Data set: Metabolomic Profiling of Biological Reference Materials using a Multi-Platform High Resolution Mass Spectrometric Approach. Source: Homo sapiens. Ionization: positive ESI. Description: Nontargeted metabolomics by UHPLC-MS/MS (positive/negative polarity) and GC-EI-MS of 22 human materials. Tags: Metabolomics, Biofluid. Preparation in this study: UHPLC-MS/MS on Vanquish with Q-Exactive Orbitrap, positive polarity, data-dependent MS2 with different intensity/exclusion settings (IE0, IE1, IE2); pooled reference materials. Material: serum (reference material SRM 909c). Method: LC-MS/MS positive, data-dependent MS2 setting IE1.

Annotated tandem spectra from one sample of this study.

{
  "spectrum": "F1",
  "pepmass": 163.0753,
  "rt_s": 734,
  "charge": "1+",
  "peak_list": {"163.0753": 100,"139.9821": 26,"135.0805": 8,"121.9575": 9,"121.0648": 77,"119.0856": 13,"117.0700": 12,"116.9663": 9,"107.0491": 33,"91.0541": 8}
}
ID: Composition C10H11O2+; not identified further. May be an in-source fragment. Confidence 1.00.
Peak formulas, by exact mass: 91.0541 = C7H7+ loss of C3H4O2; 107.0491 = C7H7O+ loss of C3H4O; 117.0700 = C9H9+ loss of CH2O2; 119.0856 = C9H11+ loss of CO2; 121.0648 = C8H9O+ loss of C2H2O; 135.0805 = C9H11O+ loss of CO; 163.0753 = C10H11O2+ precursor

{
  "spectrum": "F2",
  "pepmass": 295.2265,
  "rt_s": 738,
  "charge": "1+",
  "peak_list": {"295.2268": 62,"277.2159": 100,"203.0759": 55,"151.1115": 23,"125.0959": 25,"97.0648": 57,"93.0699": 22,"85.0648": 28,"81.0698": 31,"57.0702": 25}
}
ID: Composition C18H31O3+; not identified further. Confidence 1.00.
Peak formulas, by exact mass: 57.0702 = C4H9+; 81.0698 = C6H9+; 85.0648 = C5H9O+; 93.0699 = C7H9+; 97.0648 = C6H9O+; 125.0959 = C8H13O+; 151.1115 = C10H15O+; 277.2159 = C18H29O2+ loss of H2O; 295.2268 = C18H31O3+ precursor

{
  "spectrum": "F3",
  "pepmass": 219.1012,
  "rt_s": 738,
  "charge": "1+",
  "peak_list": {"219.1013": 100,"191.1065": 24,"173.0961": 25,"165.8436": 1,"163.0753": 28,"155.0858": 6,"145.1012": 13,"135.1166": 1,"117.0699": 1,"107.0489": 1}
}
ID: Composition C13H15O3+; not identified further. Class: Phenylpropanoic acids. Confidence 1.00.
Possible structures for C13H16O4 [M+H-H2O]+ (probability): Ibuprofen carboxy acid, CC(Cc1ccc(C(C)C(=O)O)cc1)C(=O)O 0.30; other 0.70
Peak formulas, by exact mass: 117.0699 = C9H9+; 135.1166 = C10H15+ loss of C3O3; 145.1012 = C11H13+ loss of C2H2O3; 155.0858 = C12H11+ loss of CH2O2 + H2O; 163.0753 = C10H11O2+ loss of C3H4O; 173.0961 = C12H13O+ loss of CH2O2; 191.1065 = C12H15O2+ loss of CO; 219.1013 = C13H15O3+ precursor

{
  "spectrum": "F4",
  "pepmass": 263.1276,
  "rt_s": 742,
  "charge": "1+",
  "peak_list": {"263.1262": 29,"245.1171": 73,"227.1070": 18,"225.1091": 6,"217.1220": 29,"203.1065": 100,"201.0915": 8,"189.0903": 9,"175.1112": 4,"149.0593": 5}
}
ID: Likely formula C15H18O4 ([M+H]+, ion C15H19O4+). Confidence 0.72.
Possible structures for C15H18O4 [M+H]+ (probability): CC(=CCC1=CC(=O)C(C)=C(C)C1=O)CCC(=O)O 0.09; Cc1c(O)cc(C=CC2(C)CCC(=O)O2)c(O)c1C 0.08; other 0.83
Peak formulas, by exact mass: 149.0593 = C9H9O2+; 175.1112 = C12H15O+ loss of C3H4O3; 189.0903 = C12H13O2+ loss of C3H6O2; 201.0915 = C13H13O2+ loss of C2H6O2; 203.1065 = C13H15O2+ loss of C2H4O2; 217.1220 = C14H17O2+ loss of CH2O2; 227.1070 = C15H15O2+ loss of 2 H2O; 245.1171 = C15H17O3+ loss of H2O; 263.1262 = C15H19O4+ precursor

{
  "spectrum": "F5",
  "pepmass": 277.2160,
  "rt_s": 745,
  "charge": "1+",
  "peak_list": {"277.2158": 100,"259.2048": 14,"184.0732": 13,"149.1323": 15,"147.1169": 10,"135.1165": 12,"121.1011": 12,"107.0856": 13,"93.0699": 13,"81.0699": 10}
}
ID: Tentative: FA 18:4 (C18H28O2, [M+H]+). Compound class: fatty acid.
Peak formulas, by exact mass: 81.0699 = C6H9+; 93.0699 = C7H9+; 107.0856 = C8H11+; 121.1011 = C9H13+; 135.1165 = C10H15+; 147.1169 = C11H15+; 149.1323 = C11H17+; 259.2048 = C18H27O+ loss of H2O; 277.2158 = C18H29O2+ precursor

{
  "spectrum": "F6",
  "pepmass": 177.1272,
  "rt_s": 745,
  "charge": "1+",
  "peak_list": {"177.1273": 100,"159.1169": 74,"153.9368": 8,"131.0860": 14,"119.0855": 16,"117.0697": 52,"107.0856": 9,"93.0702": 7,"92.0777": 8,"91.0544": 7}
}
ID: Composition C12H17O+; not identified further. Confidence 1.00.
Peak formulas, by exact mass: 91.0544 = C7H7+ loss of C5H10O; 93.0702 = C7H9+ loss of C5H8O; 107.0856 = C8H11+ loss of C4H6O; 117.0697 = C9H9+ loss of C3H8O; 119.0855 = C9H11+ loss of C3H6O; 131.0860 = C10H11+ loss of C2H6O; 159.1169 = C12H15+ loss of H2O; 177.1273 = C12H17O+ precursor

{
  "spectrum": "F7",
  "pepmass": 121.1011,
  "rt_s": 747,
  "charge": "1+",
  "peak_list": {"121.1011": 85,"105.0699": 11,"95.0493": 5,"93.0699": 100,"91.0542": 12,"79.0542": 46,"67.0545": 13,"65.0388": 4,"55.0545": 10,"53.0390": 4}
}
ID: Composition C9H13+; not identified further. Confidence 1.00.
Peak formulas, by exact mass: 55.0545 = C4H7+ loss of C5H6; 67.0545 = C5H7+ loss of C4H6; 79.0542 = C6H7+ loss of C3H6; 91.0542 = C7H7+ loss of C2H6; 93.0699 = C7H9+ loss of C2H4; 105.0699 = C8H9+ loss of CH4; 121.1011 = C9H13+ precursor

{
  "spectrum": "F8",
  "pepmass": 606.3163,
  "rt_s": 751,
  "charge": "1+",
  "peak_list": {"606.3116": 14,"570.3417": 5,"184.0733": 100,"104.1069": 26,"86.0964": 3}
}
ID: Unknown.
